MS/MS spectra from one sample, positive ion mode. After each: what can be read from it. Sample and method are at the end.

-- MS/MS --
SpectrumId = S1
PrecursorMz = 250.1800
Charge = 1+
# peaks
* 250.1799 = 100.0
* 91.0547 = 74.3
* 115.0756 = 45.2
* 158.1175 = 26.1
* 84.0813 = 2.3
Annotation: Ion C15H24NO2+, likely [M]+ of C15H24NO2; structure open. RT = 269 s.
Candidates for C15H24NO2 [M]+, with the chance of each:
  0.08 COC(=O)CCCC[N+](C)(C)Cc1ccccc1 (in silico)
  0.03 C[N+](C)(CCCCCC(=O)O)Cc1ccccc1 (in silico)
  0.03 benzyl-dimethyl-(3-propanoyloxypropyl)azanium, CCC(=O)OCCC[N+](C)(C)Cc1ccccc1
  0.86 none of these
Peak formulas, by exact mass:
  91.0547: C7H7+
  115.0756: C6H11O2+
  158.1175: C8H16NO2+
  250.1799: C15H24NO2+ (precursor)

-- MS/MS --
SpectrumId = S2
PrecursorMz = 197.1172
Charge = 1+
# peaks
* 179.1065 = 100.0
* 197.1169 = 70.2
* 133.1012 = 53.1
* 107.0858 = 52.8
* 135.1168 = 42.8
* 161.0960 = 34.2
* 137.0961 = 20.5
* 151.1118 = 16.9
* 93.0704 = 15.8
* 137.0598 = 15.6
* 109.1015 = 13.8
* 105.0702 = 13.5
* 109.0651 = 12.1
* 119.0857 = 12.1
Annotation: [M+H]+ of Loliolide (C11H16O3); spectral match. CC1(C)CC(O)CC2(C)OC(=O)C=C12. RT = 273 s.
Peak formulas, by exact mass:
  93.0704: C7H9+
  105.0702: C8H9+
  107.0858: C8H11+
  109.0651: C7H9O+
  109.1015: C8H13+
  119.0857: C9H11+
  135.1168: C10H15+
  137.0598: C8H9O2+
  137.0961: C9H13O+
  151.1118: C10H15O+
  161.0960: C11H13O+
  179.1065: C11H15O2+
  197.1169: C11H17O3+ (precursor)

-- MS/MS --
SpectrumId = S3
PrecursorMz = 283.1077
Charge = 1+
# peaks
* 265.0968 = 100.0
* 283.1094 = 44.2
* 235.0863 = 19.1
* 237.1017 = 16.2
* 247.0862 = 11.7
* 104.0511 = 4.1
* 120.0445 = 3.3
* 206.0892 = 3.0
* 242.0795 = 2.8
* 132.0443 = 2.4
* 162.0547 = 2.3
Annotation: Ion C16H15N2O3+, likely [M+H]+ of C16H14N2O3; structure open. RT = 277 s.
Peak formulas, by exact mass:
  235.0863: C15H11N2O+
  237.1017: C15H13N2O+
  247.0862: C16H11N2O+
  265.0968: C16H13N2O2+
  283.1094: C16H15N2O3+ (precursor)

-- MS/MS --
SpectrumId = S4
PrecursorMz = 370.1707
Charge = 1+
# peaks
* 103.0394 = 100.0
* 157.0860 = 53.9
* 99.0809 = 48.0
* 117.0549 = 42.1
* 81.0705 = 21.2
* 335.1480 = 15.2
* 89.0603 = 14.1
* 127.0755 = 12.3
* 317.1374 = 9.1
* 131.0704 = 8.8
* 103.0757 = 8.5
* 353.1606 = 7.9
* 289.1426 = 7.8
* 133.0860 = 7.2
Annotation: Ion C14H28NO10+, likely [M+NH4]+ of C14H24O10; structure open. RT = 279 s.
Peak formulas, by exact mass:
  81.0705: C6H9+
  89.0603: C4H9O2+
  99.0809: C6H11O+
  103.0394: C4H7O3+
  103.0757: C5H11O2+
  117.0549: C5H9O3+
  127.0755: C7H11O2+
  131.0704: C6H11O3+
  157.0860: C8H13O3+

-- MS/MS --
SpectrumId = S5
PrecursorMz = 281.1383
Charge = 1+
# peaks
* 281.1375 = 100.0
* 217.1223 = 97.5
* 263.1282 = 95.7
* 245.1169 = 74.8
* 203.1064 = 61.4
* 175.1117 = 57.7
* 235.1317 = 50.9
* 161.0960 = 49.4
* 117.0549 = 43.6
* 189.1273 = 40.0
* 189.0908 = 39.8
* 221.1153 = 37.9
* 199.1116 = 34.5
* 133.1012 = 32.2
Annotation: Ion C15H21O5+, likely [M+H]+ of C15H20O5; structure open. RT = 281 s.
Peak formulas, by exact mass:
  117.0549: C5H9O3+
  161.0960: C11H13O+
  175.1117: C12H15O+
  189.0908: C12H13O2+
  189.1273: C13H17O+
  199.1116: C14H15O+
  203.1064: C13H15O2+
  217.1223: C14H17O2+
  245.1169: C15H17O3+
  263.1282: C15H19O4+
  281.1375: C15H21O5+ (precursor)

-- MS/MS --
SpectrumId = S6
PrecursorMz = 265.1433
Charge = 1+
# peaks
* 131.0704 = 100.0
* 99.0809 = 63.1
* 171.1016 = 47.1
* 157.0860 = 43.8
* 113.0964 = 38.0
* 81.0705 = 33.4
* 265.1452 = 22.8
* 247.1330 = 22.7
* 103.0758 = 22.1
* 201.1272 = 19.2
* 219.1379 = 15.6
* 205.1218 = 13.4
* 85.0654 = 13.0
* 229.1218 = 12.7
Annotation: Composition C15H21O4+; not identified further. RT = 282 s.
Peak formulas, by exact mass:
  81.0705: C6H9+
  85.0654: C5H9O+
  99.0809: C6H11O+
  103.0758: C5H11O2+
  113.0964: C7H13O+
  131.0704: C6H11O3+
  157.0860: C8H13O3+
  171.1016: C9H15O3+
  201.1272: C14H17O+
  205.1218: C13H17O2+
  219.1379: C14H19O2+
  229.1218: C15H17O2+
  247.1330: C15H19O3+
  265.1452: C15H21O4+ (precursor)

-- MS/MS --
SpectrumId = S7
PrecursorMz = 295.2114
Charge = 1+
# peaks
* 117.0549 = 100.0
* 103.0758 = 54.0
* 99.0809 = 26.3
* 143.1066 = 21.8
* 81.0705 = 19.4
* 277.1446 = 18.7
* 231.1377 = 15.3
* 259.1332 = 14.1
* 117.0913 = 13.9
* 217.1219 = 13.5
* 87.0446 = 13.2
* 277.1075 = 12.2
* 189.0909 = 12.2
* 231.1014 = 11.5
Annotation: Ion C14H31O6+, likely [M+H]+ of C14H30O6; structure open. RT = 285 s.
Peak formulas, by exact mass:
  81.0705: C6H9+
  87.0446: C4H7O2+
  99.0809: C6H11O+
  103.0758: C5H11O2+
  117.0549: C5H9O3+
  117.0913: C6H13O2+
  143.1066: C8H15O2+

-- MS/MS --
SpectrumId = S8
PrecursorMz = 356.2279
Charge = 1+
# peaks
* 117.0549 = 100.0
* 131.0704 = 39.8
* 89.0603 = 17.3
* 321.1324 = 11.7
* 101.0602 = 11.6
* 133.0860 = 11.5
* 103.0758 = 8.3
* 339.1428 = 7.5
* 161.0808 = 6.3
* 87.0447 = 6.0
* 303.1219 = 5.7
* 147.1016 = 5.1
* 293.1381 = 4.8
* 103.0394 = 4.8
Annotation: Ion C15H34NO8+, likely [M+NH4]+ of C15H30O8; structure open. RT = 287 s.
Peak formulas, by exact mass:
  87.0447: C4H7O2+
  89.0603: C4H9O2+
  101.0602: C5H9O2+
  103.0394: C4H7O3+
  103.0758: C5H11O2+
  117.0549: C5H9O3+
  131.0704: C6H11O3+
  147.1016: C7H15O3+
  161.0808: C7H13O4+

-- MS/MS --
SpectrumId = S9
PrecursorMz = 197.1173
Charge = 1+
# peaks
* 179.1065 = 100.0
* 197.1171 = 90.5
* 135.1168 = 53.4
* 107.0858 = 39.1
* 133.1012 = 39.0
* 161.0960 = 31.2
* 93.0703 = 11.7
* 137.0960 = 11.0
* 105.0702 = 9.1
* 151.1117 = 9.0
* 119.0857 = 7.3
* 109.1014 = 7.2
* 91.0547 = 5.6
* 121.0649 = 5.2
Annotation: Neutral formula C11H16O3 ([M+H]+); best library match Loliolide, SMILES CC1(C)CC(O)CC2(C)OC(=O)C=C12. RT = 288 s.
Peak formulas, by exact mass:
  91.0547: C7H7+
  93.0703: C7H9+
  105.0702: C8H9+
  107.0858: C8H11+
  109.1014: C8H13+
  119.0857: C9H11+
  121.0649: C8H9O+
  135.1168: C10H15+
  137.0960: C9H13O+
  151.1117: C10H15O+
  161.0960: C11H13O+
  179.1065: C11H15O2+
  197.1171: C11H17O3+ (precursor)

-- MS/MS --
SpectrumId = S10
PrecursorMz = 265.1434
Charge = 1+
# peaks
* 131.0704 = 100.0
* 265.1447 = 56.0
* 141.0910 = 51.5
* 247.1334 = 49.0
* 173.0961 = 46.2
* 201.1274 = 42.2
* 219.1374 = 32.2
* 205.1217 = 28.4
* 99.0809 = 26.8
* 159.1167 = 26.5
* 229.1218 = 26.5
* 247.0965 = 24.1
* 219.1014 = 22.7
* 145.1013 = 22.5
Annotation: Composition C15H21O4+; not identified further. RT = 289 s.
Peak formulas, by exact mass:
  99.0809: C6H11O+
  131.0704: C6H11O3+
  141.0910: C8H13O2+
  145.1013: C11H13+
  159.1167: C12H15+
  173.0961: C12H13O+
  201.1274: C14H17O+
  205.1217: C13H17O2+
  219.1014: C13H15O3+
  219.1374: C14H19O2+
  229.1218: C15H17O2+
  247.1334: C15H19O3+
  265.1447: C15H21O4+ (precursor)

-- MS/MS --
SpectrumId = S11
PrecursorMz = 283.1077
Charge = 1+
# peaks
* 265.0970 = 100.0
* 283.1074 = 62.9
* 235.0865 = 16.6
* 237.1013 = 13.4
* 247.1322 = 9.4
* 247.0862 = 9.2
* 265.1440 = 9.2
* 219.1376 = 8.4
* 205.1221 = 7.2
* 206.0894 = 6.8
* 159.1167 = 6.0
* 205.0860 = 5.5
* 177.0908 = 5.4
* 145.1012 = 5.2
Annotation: Ion C16H15N2O3+, likely [M+H]+ of C16H14N2O3; structure open. RT = 289 s.
Peak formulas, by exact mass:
  205.0860: C12H13O3+
  235.0865: C15H11N2O+
  247.0862: C16H11N2O+
  265.0970: C16H13N2O2+
  283.1074: C16H15N2O3+ (precursor)

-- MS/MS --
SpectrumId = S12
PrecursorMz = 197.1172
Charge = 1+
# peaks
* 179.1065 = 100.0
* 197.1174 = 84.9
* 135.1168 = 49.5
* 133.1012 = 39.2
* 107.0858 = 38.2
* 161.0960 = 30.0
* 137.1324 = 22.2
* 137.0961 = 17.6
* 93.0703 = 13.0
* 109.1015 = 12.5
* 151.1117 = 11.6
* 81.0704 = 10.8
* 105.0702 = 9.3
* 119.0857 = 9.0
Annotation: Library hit: Loliolide; C11H16O3; [M+H]+; CC1(C)CC(O)CC2(C)OC(=O)C=C12. RT = 295 s.
Peak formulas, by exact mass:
  81.0704: C6H9+
  93.0703: C7H9+
  105.0702: C8H9+
  107.0858: C8H11+
  109.1015: C8H13+
  119.0857: C9H11+
  135.1168: C10H15+
  137.0961: C9H13O+
  151.1117: C10H15O+
  161.0960: C11H13O+
  179.1065: C11H15O2+
  197.1174: C11H17O3+ (precursor)

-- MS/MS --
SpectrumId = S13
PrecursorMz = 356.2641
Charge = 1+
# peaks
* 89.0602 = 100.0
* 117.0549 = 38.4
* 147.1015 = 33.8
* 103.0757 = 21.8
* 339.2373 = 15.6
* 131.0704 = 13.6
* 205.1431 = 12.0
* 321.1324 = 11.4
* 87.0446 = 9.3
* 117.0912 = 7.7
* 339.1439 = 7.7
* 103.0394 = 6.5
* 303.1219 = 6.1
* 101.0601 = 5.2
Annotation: Ion C16H38NO7+, likely [M+NH4]+ of C16H34O7; structure open. RT = 295 s.
Candidates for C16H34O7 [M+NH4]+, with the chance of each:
  0.08 OCCCOCCCOCCCOCCCOCCOCCO (in silico)
  0.06 CC(O)COC(C)COC(C)COC(C)COCCOCCO
  0.86 none of these
Peak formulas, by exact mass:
  87.0446: C4H7O2+
  89.0602: C4H9O2+
  101.0601: C5H9O2+
  103.0394: C4H7O3+
  103.0757: C5H11O2+
  117.0549: C5H9O3+
  117.0912: C6H13O2+
  131.0704: C6H11O3+
  147.1015: C7H15O3+
  339.2373: C16H35O7+

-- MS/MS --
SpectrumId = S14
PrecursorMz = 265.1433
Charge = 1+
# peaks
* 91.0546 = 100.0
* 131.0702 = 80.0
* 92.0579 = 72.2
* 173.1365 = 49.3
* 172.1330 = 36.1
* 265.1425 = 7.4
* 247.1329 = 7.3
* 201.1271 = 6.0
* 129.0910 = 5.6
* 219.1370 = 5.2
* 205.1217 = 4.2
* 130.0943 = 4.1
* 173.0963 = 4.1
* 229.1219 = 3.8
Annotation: Ion C15H21O4+, likely [M+H]+ of C15H20O4; structure open. RT = 298 s.
Peak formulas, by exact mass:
  91.0546: C7H7+
  129.0910: C7H13O2+
  131.0702: C6H11O3+
  173.0963: C12H13O+
  201.1271: C14H17O+
  205.1217: C13H17O2+
  247.1329: C15H19O3+
  265.1425: C15H21O4+ (precursor)

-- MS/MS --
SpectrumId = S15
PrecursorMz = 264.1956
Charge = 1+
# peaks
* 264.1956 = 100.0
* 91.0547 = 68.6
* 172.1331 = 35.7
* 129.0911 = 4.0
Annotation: Ion C16H26NO2+, likely [M]+ of C16H26NO2; structure open. RT = 300 s.
Candidates, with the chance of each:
  0.21 COC(=O)CCCCC[N+](C)(C)Cc1ccccc1 as [M]+ (in silico)
  0.09 methyl 6-[benzyl(ethyl)amino]hexanoate, CCN(CCCCCC(=O)OC)Cc1ccccc1 as [M+H]+
  0.70 none of these
Peak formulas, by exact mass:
  91.0547: C7H7+
  129.0911: C7H13O2+
  172.1331: C9H18NO2+
  264.1956: C16H26NO2+ (precursor)

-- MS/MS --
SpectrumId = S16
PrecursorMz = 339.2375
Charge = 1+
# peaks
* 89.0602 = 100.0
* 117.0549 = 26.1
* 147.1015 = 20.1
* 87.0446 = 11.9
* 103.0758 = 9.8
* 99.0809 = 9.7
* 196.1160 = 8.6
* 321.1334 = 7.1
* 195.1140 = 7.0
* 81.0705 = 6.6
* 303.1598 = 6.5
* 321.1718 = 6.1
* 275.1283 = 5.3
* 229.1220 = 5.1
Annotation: Ion C16H35O7+, likely [M+H]+ of C16H34O7; structure open. RT = 302 s.
Peak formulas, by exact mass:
  81.0705: C6H9+
  87.0446: C4H7O2+
  89.0602: C4H9O2+
  99.0809: C6H11O+
  103.0758: C5H11O2+
  117.0549: C5H9O3+
  147.1015: C7H15O3+

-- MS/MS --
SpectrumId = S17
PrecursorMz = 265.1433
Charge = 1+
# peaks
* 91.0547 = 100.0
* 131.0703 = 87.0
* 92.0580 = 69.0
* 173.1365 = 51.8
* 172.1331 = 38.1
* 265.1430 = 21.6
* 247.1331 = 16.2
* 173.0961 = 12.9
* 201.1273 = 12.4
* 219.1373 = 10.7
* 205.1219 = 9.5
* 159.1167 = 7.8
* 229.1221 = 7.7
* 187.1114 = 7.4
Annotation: Ion C15H21O4+, likely [M+H]+ of C15H20O4; structure open. RT = 305 s.
Peak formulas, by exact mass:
  91.0547: C7H7+
  131.0703: C6H11O3+
  159.1167: C12H15+
  173.0961: C12H13O+
  187.1114: C13H15O+
  201.1273: C14H17O+
  205.1219: C13H17O2+
  219.1373: C14H19O2+
  229.1221: C15H17O2+
  247.1331: C15H19O3+
  265.1430: C15H21O4+ (precursor)

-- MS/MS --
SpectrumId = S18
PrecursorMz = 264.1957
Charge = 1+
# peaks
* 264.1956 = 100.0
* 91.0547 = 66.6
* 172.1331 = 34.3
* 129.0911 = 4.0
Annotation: Ion C16H26NO2+, likely [M]+ of C16H26NO2; structure open. RT = 306 s.
Candidates, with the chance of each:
  0.21 COC(=O)CCCCC[N+](C)(C)Cc1ccccc1 as [M]+ (in silico)
  0.09 methyl 6-[benzyl(ethyl)amino]hexanoate, CCN(CCCCCC(=O)OC)Cc1ccccc1 as [M+H]+
  0.70 none of these
Peak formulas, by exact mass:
  91.0547: C7H7+
  129.0911: C7H13O2+
  172.1331: C9H18NO2+
  264.1956: C16H26NO2+ (precursor)

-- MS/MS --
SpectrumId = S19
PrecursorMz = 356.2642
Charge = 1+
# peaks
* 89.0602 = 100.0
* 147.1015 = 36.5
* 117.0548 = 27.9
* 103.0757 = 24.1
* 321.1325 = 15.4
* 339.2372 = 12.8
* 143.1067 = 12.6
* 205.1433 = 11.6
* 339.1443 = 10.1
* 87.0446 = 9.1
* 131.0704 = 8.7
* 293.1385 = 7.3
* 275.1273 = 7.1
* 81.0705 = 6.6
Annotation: Ion C16H38NO7+, likely [M+NH4]+ of C16H34O7; structure open. RT = 308 s.
Candidates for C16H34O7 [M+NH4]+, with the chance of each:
  0.08 OCCCOCCCOCCCOCCCOCCOCCO (in silico)
  0.06 CC(O)COC(C)COC(C)COC(C)COCCOCCO
  0.86 none of these
Peak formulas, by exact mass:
  81.0705: C6H9+
  87.0446: C4H7O2+
  89.0602: C4H9O2+
  103.0757: C5H11O2+
  117.0548: C5H9O3+
  131.0704: C6H11O3+
  143.1067: C8H15O2+
  147.1015: C7H15O3+
  339.2372: C16H35O7+

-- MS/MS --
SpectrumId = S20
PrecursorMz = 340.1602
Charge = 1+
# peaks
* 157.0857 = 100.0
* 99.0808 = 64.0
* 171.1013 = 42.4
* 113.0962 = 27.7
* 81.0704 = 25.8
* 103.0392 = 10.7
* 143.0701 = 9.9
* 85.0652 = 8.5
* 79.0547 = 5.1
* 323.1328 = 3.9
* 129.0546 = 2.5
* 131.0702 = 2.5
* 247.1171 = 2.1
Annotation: Level 4: C13H22O9 | [M+NH4]+. RT = 309 s.
Peak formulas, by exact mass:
  79.0547: C6H7+
  81.0704: C6H9+
  85.0652: C5H9O+
  99.0808: C6H11O+
  103.0392: C4H7O3+
  113.0962: C7H13O+
  143.0701: C7H11O3+
  157.0857: C8H13O3+
  171.1013: C9H15O3+

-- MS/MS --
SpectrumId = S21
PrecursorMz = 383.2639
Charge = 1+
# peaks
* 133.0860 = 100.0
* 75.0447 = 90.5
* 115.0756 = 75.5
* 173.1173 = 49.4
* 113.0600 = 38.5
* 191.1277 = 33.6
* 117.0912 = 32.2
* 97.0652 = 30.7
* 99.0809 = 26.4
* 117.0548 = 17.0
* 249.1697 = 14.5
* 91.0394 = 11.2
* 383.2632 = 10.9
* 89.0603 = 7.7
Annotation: Ion C18H39O8+, likely [M+H]+ of C18H38O8; structure open. Likely class: Organooxygen compounds. RT = 310 s.
Peak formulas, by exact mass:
  75.0447: C3H7O2+
  89.0603: C4H9O2+
  91.0394: C3H7O3+
  97.0652: C6H9O+
  99.0809: C6H11O+
  113.0600: C6H9O2+
  115.0756: C6H11O2+
  117.0548: C5H9O3+
  117.0912: C6H13O2+
  173.1173: C9H17O3+
  191.1277: C9H19O4+
  249.1697: C12H25O5+
  383.2632: C18H39O8+ (precursor)

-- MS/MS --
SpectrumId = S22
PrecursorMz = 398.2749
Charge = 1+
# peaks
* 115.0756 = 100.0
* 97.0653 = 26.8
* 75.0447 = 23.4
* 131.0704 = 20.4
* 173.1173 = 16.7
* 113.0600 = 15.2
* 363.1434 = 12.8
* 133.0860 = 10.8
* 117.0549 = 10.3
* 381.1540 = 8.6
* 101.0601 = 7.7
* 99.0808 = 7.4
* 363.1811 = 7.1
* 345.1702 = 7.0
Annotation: Ion C18H40NO8+, likely [M+NH4]+ of C18H36O8; structure open. RT = 310 s.
Peak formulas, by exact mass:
  75.0447: C3H7O2+
  97.0653: C6H9O+
  99.0808: C6H11O+
  101.0601: C5H9O2+
  113.0600: C6H9O2+
  115.0756: C6H11O2+
  117.0549: C5H9O3+
  131.0704: C6H11O3+
  173.1173: C9H17O3+

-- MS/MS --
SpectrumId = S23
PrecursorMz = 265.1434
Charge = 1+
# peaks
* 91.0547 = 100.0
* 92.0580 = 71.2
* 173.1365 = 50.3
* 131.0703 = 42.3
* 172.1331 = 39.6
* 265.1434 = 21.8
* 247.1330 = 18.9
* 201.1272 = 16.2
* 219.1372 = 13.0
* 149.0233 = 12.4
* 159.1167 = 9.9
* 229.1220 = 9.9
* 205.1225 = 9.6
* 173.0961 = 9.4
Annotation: Ion C15H21O4+, likely [M+H]+ of C15H20O4; structure open. RT = 312 s.
Peak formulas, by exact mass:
  91.0547: C7H7+
  131.0703: C6H11O3+
  149.0233: C8H5O3+
  159.1167: C12H15+
  173.0961: C12H13O+
  201.1272: C14H17O+
  205.1225: C13H17O2+
  219.1372: C14H19O2+
  229.1220: C15H17O2+
  247.1330: C15H19O3+
  265.1434: C15H21O4+ (precursor)

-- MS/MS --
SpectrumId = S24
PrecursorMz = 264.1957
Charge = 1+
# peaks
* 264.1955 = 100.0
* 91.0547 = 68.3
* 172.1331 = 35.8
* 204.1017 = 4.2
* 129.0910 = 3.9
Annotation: Ion C16H26NO2+, likely [M]+ of C16H26NO2; structure open. RT = 312 s.
Candidates, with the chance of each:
  0.21 COC(=O)CCCCC[N+](C)(C)Cc1ccccc1 as [M]+ (in silico)
  0.09 methyl 6-[benzyl(ethyl)amino]hexanoate, CCN(CCCCCC(=O)OC)Cc1ccccc1 as [M+H]+
  0.70 none of these
Peak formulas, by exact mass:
  91.0547: C7H7+
  129.0910: C7H13O2+
  172.1331: C9H18NO2+
  264.1955: C16H26NO2+ (precursor)

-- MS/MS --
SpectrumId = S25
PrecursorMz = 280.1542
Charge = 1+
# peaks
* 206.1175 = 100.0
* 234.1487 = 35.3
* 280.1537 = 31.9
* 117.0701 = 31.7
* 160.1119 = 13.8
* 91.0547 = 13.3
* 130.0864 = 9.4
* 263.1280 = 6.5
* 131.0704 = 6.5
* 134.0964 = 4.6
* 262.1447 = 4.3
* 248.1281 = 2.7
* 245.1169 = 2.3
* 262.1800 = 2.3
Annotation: Level 3: related to the [M+H]+ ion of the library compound, O=C(O)C(CO)NCCCc1ccccc1, with +C3H4O (+56.0262 Da). Likely C15H21NO4, observed as [M+H]+. The scaffold is a hypothesis. RT = 313 s.
Peak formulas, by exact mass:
  91.0547: C7H7+
  117.0701: C9H9+
  130.0864: C6H12NO2+
  160.1119: C11H14N+
  206.1175: C12H16NO2+
  234.1487: C14H20NO2+
  262.1447: C15H20NO3+
  280.1537: C15H22NO4+ (precursor)

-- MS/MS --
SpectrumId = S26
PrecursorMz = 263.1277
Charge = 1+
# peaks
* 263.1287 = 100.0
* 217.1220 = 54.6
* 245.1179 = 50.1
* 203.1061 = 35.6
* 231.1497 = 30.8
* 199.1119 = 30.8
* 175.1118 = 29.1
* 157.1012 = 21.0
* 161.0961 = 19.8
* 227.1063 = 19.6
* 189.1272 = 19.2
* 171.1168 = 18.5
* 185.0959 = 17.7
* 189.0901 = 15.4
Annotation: Composition C15H19O4+; not identified further. RT = 314 s.
Peak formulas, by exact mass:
  157.1012: C12H13+
  161.0961: C11H13O+
  171.1168: C13H15+
  175.1118: C12H15O+
  185.0959: C13H13O+
  189.0901: C12H13O2+
  189.1272: C13H17O+
  199.1119: C14H15O+
  203.1061: C13H15O2+
  217.1220: C14H17O2+
  227.1063: C15H15O2+
  245.1179: C15H17O3+
  263.1287: C15H19O4+ (precursor)

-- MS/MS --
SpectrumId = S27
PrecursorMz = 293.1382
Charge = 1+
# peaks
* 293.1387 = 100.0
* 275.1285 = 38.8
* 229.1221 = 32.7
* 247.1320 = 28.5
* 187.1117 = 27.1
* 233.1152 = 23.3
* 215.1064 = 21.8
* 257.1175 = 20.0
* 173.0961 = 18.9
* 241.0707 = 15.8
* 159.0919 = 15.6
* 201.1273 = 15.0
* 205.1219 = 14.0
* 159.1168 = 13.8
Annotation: Composition C16H21O5+; not identified further. RT = 315 s.
Peak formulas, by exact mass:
  159.1168: C12H15+
  173.0961: C12H13O+
  187.1117: C13H15O+
  201.1273: C14H17O+
  205.1219: C13H17O2+
  215.1064: C14H15O2+
  229.1221: C15H17O2+
  257.1175: C16H17O3+
  275.1285: C16H19O4+
  293.1387: C16H21O5+ (precursor)

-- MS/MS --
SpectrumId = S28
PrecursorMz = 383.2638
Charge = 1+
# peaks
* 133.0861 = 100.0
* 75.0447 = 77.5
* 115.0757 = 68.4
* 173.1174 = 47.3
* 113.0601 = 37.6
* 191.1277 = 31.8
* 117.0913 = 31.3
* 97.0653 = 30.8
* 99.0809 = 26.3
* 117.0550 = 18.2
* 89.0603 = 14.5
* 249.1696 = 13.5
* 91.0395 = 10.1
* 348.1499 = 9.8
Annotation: Ion C18H39O8+, likely [M+H]+ of C18H38O8; structure open. Likely class: Organooxygen compounds. RT = 316 s.
Peak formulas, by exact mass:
  75.0447: C3H7O2+
  89.0603: C4H9O2+
  91.0395: C3H7O3+
  97.0653: C6H9O+
  99.0809: C6H11O+
  113.0601: C6H9O2+
  115.0757: C6H11O2+
  117.0550: C5H9O3+
  117.0913: C6H13O2+
  173.1174: C9H17O3+
  191.1277: C9H19O4+
  249.1696: C12H25O5+

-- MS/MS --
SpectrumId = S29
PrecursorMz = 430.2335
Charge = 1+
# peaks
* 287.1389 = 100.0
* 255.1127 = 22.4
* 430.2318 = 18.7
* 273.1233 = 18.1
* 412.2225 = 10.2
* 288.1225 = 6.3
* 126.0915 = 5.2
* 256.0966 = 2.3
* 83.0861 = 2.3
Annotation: Composition C23H32N3O5+; not identified further. RT = 316 s.
Peak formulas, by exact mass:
  126.0915: C7H12NO+
  255.1127: C15H15N2O2+
  273.1233: C15H17N2O3+
  287.1389: C16H19N2O3+
  288.1225: C16H18NO4+
  412.2225: C23H30N3O4+
  430.2318: C23H32N3O5+ (precursor)

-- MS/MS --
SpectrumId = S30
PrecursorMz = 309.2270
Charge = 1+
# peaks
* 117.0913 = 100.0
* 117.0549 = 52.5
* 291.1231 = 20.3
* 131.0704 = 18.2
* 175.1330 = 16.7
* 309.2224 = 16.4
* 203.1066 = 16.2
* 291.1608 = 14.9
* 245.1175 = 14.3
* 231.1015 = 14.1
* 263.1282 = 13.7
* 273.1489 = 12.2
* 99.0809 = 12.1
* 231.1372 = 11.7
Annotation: Ion C15H33O6+, likely [M+H]+ of C15H32O6; structure open. RT = 317 s.
Peak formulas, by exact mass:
  99.0809: C6H11O+
  117.0549: C5H9O3+
  117.0913: C6H13O2+
  131.0704: C6H11O3+
  175.1330: C9H19O3+

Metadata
Source given for the study: environmental samples
Acquired on: Q Exactive
Preparation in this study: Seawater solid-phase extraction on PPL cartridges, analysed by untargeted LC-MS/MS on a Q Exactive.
Material: coastal sea water DOM
Extract: PPL solid-phase extraction
Project: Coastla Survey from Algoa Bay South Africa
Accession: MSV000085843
